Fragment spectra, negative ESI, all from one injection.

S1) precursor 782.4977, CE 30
78.959,9 O3P-
136.911,6
152.922,5
152.996,38 C3H6O5P-
222.088,6
245.916,6
277.217,18 C18H29O2-
279.233,100 C18H31O2-
281.249,29 C18H33O2-
415.225,24 C21H36O6P-
417.241,9
433.236,13 C21H38O7P-
564.132,6
-> The ion is C42H73NO10P-. RT = 601 s

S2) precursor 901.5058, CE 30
116.093,6
152.995,11
197.252,6
223.001,11
241.012,23
255.233,25 C16H31O2-
261.733,6
279.232,36 C18H31O2-
291.196,6 C18H27O3-
306.118,6
374.194,7
391.225,22
525.784,6
553.276,12
780.862,7
833.518,100
-> The ion is C44H79NaO15P-. Likely class: Glycerophospholipids. This ion alone may not settle the call. RT = 601 s

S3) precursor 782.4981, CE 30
77.023,3
78.959,6 O3P-
89.018,4
152.996,38 C3H6O5P-
209.788,3
227.260,3
277.217,12 C18H29O2-
279.233,100 C18H31O2-
281.249,28 C18H33O2-
322.806,4
405.859,4
415.225,24 C21H36O6P-
417.240,13 C21H38O6P-
422.315,3
433.235,13 C21H38O7P-
435.252,7 C21H40O7P-
504.097,4
681.601,4
695.465,7 C39H68O8P- (loss of C3H5NO2)
-> Head-group and chain ions give phosphatidylserine: PS 18:2_18:2, C42H74NO10P, [M-H]-. RT = 593 s

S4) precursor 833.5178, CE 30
78.959,6 O3P-
152.996,18 C3H6O5P-
223.001,18 C6H8O7P-
241.012,58 C6H10O8P-
255.233,75 C16H31O2-
259.022,5 C6H12O9P-
279.233,81 C18H31O2-
297.038,12 C9H14O9P-
315.049,3
391.225,30 C19H36O6P-
415.224,5 C21H36O6P-
553.278,27 C25H46O11P-
571.288,6 C25H48O12P-
577.278,8 C27H46O11P-
833.518,100 C43H78O13P- precursor
-> Fragments are those of a phosphatidylinositol. Mass fits PI 16:0_18:2, C43H79O13P, as [M-H]-. Possibly an in-source product of S2. RT = 600 s

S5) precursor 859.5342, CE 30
78.959,6 O3P-
152.996,17 C3H6O5P-
223.001,18 C6H8O7P-
241.012,67 C6H10O8P-
259.022,6 C6H12O9P-
279.233,83 C18H31O2-
281.248,86 C18H33O2-
297.037,11 C9H14O9P-
315.048,3
415.226,14
417.241,21 C21H38O6P-
577.277,14 C27H46O11P-
579.294,20 C27H48O11P-
595.290,3
597.303,4 C27H50O12P-
859.534,100 C45H80O13P- precursor
-> Head-group and chain ions give phosphatidylinositol: PI 18:1_18:2, C45H81O13P, [M-H]-. Chain lengths come from the fragments; sn-positions and double-bond positions are open. RT = 597 s

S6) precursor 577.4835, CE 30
195.139,6 C12H19O2-
277.217,7 C18H29O2-
278.220,3
279.233,44 C18H31O2-
280.237,12
281.249,100 C18H33O2-
282.252,8
283.253,3
294.216,4
295.228,56 C18H31O3-
296.232,7
297.244,42 C18H33O3-
299.259,4
313.238,8 C18H33O4-
315.255,3
577.485,12 C36H65O5- precursor
-> The ion is C36H65O5-. RT = 592 s

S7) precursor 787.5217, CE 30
112.985,100 C2H2NaO4-
277.218,4 C18H29O2-
307.694,3
406.009,4
422.376,3
488.175,3
659.511,19
713.656,3
-> The ion is C39H77N2NaO10P-. This ion alone may not settle the call. RT = 595 s

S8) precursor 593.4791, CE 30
146.814,5
162.177,4
171.102,9 C9H15O3-
172.220,4
180.144,5
207.867,4
259.317,5
281.249,46 C18H33O2-
283.264,16 C18H35O2-
291.197,12 C18H27O3-
293.213,11 C18H29O3-
309.207,13 C18H29O4-
311.222,100 C18H31O4-
327.218,5 C18H31O5-
329.233,13 C18H33O5-
355.118,4
526.724,4
593.478,8 C36H65O6- precursor
-> The ion is C36H65O6-. RT = 595 s

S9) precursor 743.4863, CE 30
78.959,6 O3P-
80.061,6
160.940,6
176.817,6
253.215,6
255.233,39 C16H31O2-
277.217,100 C18H29O2-
279.232,6 C18H31O2-
295.227,9 C18H31O3-
483.274,8 C22H44O9P-
542.019,6
597.681,6
683.514,23
743.494,10 C40H72O10P- precursor
-> Likely formula C40H73O10P ([M-H]-, ion C40H72O10P-). Likely class: Glycerophospholipids. RT = 595 s

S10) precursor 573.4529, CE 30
171.102,4 C9H15O3-
275.201,4 C18H27O2-
279.233,100 C18H31O2-
293.212,21 C18H29O3-
311.223,27 C18H31O4-
573.453,4 C36H61O5- precursor
-> The ion is C36H61O5-. RT = 598 s

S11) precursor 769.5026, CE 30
83.922,4
130.997,5
149.943,5
151.993,5
152.995,10 C3H6O5P-
238.855,5
265.985,5
277.216,29 C18H29O2-
279.198,5 C17H27O3-
279.233,100 C18H31O2-
281.249,9 C18H33O2-
393.709,5
488.791,5
507.270,6
709.527,7
757.556,5
769.500,13 C42H74O10P- precursor
-> Fragments are those of a phosphatidylglycerol (or its isomer BMP). Mass fits PG 18:2_18:2, C42H75O10P, as [M-H]-. Chain lengths come from the fragments; sn-positions and double-bond positions are open. RT = 595 s

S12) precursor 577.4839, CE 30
277.217,4
279.233,100 C18H31O2-
280.236,3
281.249,51 C18H33O2-
295.228,25 C18H31O3-
297.243,91 C18H33O3-
313.239,4 C18H33O4-
315.254,13 C18H35O4-
577.482,6 C36H65O5- precursor
-> The ion is C36H65O5-. Likely class: Fatty Acyls. RT = 598 s

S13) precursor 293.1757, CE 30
192.115,4
220.147,43 C14H20O2-•
221.154,100 C14H21O2- (loss of C3H4O2)
236.105,61 C13H16O4-•
-> Formula only (level 4): ion C17H25O4-; adduct uncertain. RT = 600 s

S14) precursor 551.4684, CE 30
195.139,9 C12H19O2-
255.233,99 C16H31O2-
277.217,10 C18H29O2-
295.228,100 C18H31O3-
313.238,17 C18H33O4-
551.467,3 C34H63O5- precursor
-> The ion is C34H63O5-. RT = 598 s

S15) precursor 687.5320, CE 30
99.944,1
109.040,2 C5H5N2O-
127.051,30 C5H7N2O2-
128.035,4 C5H6NO3-
145.062,31 C5H9N2O3-
279.233,6 C18H31O2-
281.248,29 C18H33O2-
305.303,1
317.260,4 C20H33N2O-
335.271,2 C20H35N2O2-
343.275,3 C22H35N2O-
361.286,9 C22H37N2O2-
363.302,2 C22H39N2O2-
372.836,1
379.297,6 C22H39N2O3-
385.064,1
405.276,11 C23H37N2O4-
407.291,1 C23H39N2O4-
423.286,2 C23H39N2O5-
528.048,1
653.378,1
669.520,6 C41H69N2O5- (loss of H2O)
687.532,100 C41H71N2O6- precursor
-> Ion formula probably C41H71N2O6-. RT = 594 s

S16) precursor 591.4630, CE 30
100.958,12
184.863,13
281.248,100 C18H33O2-
291.197,12 C18H27O3-
309.207,44 C18H29O4-
327.218,63 C18H31O5-
441.008,12
443.885,12
464.013,12
500.118,14
533.279,15
591.461,18 C36H63O6- precursor
-> The ion is C36H63O6-. RT = 592 s

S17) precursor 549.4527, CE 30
106.097,4
110.032,4
171.103,5 C9H15O3-
249.185,7 C16H25O2-
255.233,100 C16H31O2-
267.196,21 C16H27O3-
275.201,16 C18H27O2-
281.249,21 C18H33O2-
293.212,65 C18H29O3-
296.145,4
303.263,4
311.223,16 C18H31O4-
311.755,4
362.657,4
373.866,4
399.749,4
549.452,5 C34H61O5- precursor
-> The ion is C34H61O5-. RT = 599 s

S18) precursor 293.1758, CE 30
192.115,4
220.147,44 C14H20O2-•
221.154,100 C14H21O2- (loss of C3H4O2)
236.105,71 C13H16O4-•
-> The ion is best explained as C17H25O4-. RT = 593 s

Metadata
Species: Helicoverpa armigera
Acquired on: Thermo Fusion Tribrid Orbitrap
Sample: material: whole larvae; treatment: artificial diet (control); time: early response (0.5-6 h); medium: artificial diet; method: negative mode; chromatography: Reversed phase; ACQUITY UPLC HSS T3 (100 x 2.1mm,1.8um)
Study: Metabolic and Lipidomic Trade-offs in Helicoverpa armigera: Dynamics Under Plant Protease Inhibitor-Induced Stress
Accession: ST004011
